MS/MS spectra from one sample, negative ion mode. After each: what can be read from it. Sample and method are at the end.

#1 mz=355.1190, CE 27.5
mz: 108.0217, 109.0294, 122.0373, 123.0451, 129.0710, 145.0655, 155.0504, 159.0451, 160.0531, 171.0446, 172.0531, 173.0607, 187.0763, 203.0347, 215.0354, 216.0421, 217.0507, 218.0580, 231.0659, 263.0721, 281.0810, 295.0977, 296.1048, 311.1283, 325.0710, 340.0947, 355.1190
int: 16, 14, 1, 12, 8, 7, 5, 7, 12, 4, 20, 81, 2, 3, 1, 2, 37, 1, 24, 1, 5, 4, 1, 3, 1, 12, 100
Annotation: C20H19O6-; most likely C20H20O6 as [M-H]-. No structure assigned. Estimated probability 1.00.
Chance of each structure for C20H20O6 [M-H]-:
  0.23 3,4-bis[(4-hydroxy-3-methoxyphenyl)methyl]-2H-furan-5-one, COc1cc(CC2=C(Cc3ccc(O)c(OC)c3)C(=O)OC2)ccc1O
  0.11 COc1cc(C2c3cc(O)c(OC)cc3C=C(C(=O)O)C2C)ccc1O (in silico)
  0.05 Conidendrin, COc1cc(C2c3cc(O)c(OC)cc3CC3C(=O)OCC32)ccc1O
  0.61 something else
Fragment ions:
  355.1190 precursor
  340.0947 C19H16O6-•
  295.0977 C18H15O4- (C2H4O2 lost)
  231.0659 C13H11O4- (C7H8O2 lost)
  217.0507 C12H9O4- (C8H10O2 lost)
  173.0607 C11H9O2- (C9H10O4 lost)
  172.0531 C11H8O2-•
  171.0446 C11H7O2- (C9H12O4 lost)
  160.0531 C10H8O2-•
  159.0451 C10H7O2- (C10H12O4 lost)
  155.0504 C11H7O-
  145.0655 C10H9O-
  129.0710 C10H9-
  123.0451 C7H7O2-
  109.0294 C6H5O2-
  108.0217 C6H4O2-•

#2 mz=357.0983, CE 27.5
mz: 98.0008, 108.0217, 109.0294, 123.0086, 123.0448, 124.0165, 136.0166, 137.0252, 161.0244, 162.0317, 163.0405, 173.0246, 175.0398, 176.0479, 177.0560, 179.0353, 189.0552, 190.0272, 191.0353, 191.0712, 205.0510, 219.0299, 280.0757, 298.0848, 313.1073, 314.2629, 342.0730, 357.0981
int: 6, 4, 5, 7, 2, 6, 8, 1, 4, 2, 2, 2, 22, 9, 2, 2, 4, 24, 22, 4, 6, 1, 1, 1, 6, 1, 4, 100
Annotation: C19H17O7-; most likely C19H18O7 as [M-H]-. No structure assigned. Estimated probability 1.00.
Chance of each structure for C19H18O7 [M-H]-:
  0.15 COc1cc(C(=O)C2COCC2C(=O)c2ccc(O)c(O)c2)ccc1O
  0.13 COc1cc(C(=O)C2COC(=O)C2Cc2ccc(O)c(O)c2)ccc1O (in silico)
  0.03 COc1cc(CC2C(=O)OCC2C(=O)c2ccc(O)c(O)c2)ccc1O (in silico)
  0.69 something else
Fragment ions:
  357.0981 precursor
  219.0299 C11H7O5- (C8H10O2 lost)
  205.0510 C11H9O4- (C8H8O3 lost)
  191.0712 C11H11O3- (C8H6O4 lost)
  191.0353 C10H7O4- (C9H10O3 lost)
  190.0272 C10H6O4-•
  189.0552 C11H9O3- (C8H8O4 lost)
  179.0353 C9H7O4- (C10H10O3 lost)
  177.0560 C10H9O3- (C9H8O4 lost)
  176.0479 C10H8O3-•
  175.0398 C10H7O3- (C9H10O4 lost)
  163.0405 C9H7O3- (C10H10O4 lost)
  161.0244 C9H5O3- (C10H12O4 lost)
  137.0252 C7H5O3-
  136.0166 C7H4O3-•
  124.0165 C6H4O3-•
  123.0448 C7H7O2-
  109.0294 C6H5O2-
  108.0217 C6H4O2-•
  98.0008 C4H2O3-•

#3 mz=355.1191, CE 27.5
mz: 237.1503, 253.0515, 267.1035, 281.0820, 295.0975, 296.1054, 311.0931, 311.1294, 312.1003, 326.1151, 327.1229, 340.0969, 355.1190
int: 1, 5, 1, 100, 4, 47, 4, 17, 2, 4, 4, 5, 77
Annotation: Ion formula C20H19O6-; adduct and structure open. Estimated probability 1.00.
Fragment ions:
  355.1190 precursor
  311.1294 C19H19O4- (CO2 lost)
  296.1054 C18H16O4-•
  281.0820 C17H13O4- (C3H6O2 lost)
  253.0515 C15H9O4- (C5H10O2 lost)

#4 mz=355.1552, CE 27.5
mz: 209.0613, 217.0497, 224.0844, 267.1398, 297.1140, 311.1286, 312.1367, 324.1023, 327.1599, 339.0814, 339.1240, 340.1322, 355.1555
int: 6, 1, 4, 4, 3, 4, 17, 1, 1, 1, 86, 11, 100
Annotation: C21H23O5-; most likely C21H24O5 as [M-H]-. No structure assigned. Estimated probability 0.96.
Fragment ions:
  355.1555 precursor
  340.1322 C20H20O5-•
  339.1240 C20H19O5- (CH4 lost)
  312.1367 C19H20O4-•
  311.1286 C19H19O4- (C2H4O lost)
  267.1398 C18H19O2- (C3H4O3 lost)
  209.0613 C14H9O2- (C7H14O3 lost)

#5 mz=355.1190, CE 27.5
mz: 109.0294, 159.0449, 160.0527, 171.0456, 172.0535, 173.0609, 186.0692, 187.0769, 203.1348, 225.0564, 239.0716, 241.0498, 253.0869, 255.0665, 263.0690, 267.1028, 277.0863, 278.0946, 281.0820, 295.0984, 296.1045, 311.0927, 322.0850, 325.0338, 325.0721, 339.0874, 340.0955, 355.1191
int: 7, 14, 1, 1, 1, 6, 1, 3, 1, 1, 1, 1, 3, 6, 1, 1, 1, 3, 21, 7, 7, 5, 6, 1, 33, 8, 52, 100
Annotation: Ion formula C20H19O6-; adduct and structure open. Estimated probability 1.00.
Fragment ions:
  355.1191 precursor
  340.0955 C19H16O6-•
  339.0874 C19H15O6- (CH4 lost)
  325.0721 C18H13O6- (C2H6 lost)
  322.0850 C19H14O5-•
  311.0927 C18H15O5- (C2H4O lost)
  295.0984 C18H15O4- (C2H4O2 lost)
  281.0820 C17H13O4- (C3H6O2 lost)
  255.0665 C15H11O4- (C5H8O2 lost)
  253.0869 C16H13O3- (C4H6O3 lost)
  187.0769 C12H11O2- (C8H8O4 lost)
  173.0609 C11H9O2- (C9H10O4 lost)
  159.0449 C10H7O2- (C10H12O4 lost)
  109.0294 C6H5O2-

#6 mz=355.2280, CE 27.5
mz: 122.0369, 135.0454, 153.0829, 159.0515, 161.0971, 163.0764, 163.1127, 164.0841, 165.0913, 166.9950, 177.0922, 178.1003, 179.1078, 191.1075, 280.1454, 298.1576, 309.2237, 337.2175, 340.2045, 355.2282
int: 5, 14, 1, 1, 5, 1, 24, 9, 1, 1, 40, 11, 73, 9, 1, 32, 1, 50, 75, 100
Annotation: C23H31O3-; most likely C23H32O3 as [M-H]-. No structure assigned. Estimated probability 0.99.
Fragment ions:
  355.2282 precursor
  340.2045 C22H28O3-•
  337.2175 C23H29O2- (H2O lost)
  298.1576 C19H22O3-•
  191.1075 C12H15O2- (C11H16O lost)
  179.1078 C11H15O2- (C12H16O lost)
  178.1003 C11H14O2-•
  177.0922 C11H13O2- (C12H18O lost)
  164.0841 C10H12O2-•
  163.1127 C11H15O- (C12H16O2 lost)
  161.0971 C11H13O- (C12H18O2 lost)
  135.0454 C8H7O2-

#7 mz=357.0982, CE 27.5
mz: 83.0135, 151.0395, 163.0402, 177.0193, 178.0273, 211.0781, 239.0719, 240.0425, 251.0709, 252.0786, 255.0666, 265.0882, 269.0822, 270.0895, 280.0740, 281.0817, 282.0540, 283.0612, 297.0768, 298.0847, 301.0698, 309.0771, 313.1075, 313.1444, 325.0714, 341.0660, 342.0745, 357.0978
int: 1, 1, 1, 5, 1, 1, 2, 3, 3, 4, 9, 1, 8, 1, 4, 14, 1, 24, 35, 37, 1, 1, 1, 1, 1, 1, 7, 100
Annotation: Ion formula C19H17O7-; adduct and structure open. Estimated probability 1.00.
Fragment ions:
  357.0978 precursor
  342.0745 C18H14O7-•
  298.0847 C17H14O5-•
  297.0768 C17H13O5- (C2H4O2 lost)
  283.0612 C16H11O5- (C3H6O2 lost)
  281.0817 C17H13O4- (C2H4O3 lost)
  269.0822 C16H13O4- (C3H4O3 lost)
  255.0666 C15H11O4- (C4H6O3 lost)
  252.0786 C16H12O3-•
  251.0709 C16H11O3- (C3H6O4 lost)
  239.0719 C15H11O3- (C4H6O4 lost)
  177.0193 C9H5O4- (C10H12O3 lost)

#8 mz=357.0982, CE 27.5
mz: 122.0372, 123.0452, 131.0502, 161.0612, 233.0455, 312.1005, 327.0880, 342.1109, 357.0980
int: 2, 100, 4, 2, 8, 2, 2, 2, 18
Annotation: C19H17O7-; most likely C19H18O7 as [M-H]-. No structure assigned. Estimated probability 0.98.
Chance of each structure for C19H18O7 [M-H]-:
  0.13 COc1cc(C(=O)C2COC(=O)C2Cc2ccc(O)c(O)c2)ccc1O (in silico)
  0.87 something else
Fragment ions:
  357.0980 precursor
  233.0455 C12H9O5- (C7H8O2 lost)
  123.0452 C7H7O2-

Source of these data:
Study organism: Taxus wallichiana var. chinensis
MS platform: Q Exactive
Dataset: Reference metabolome of Taxus wallichiana var. chinensis, several tissues, redundant spectra removed
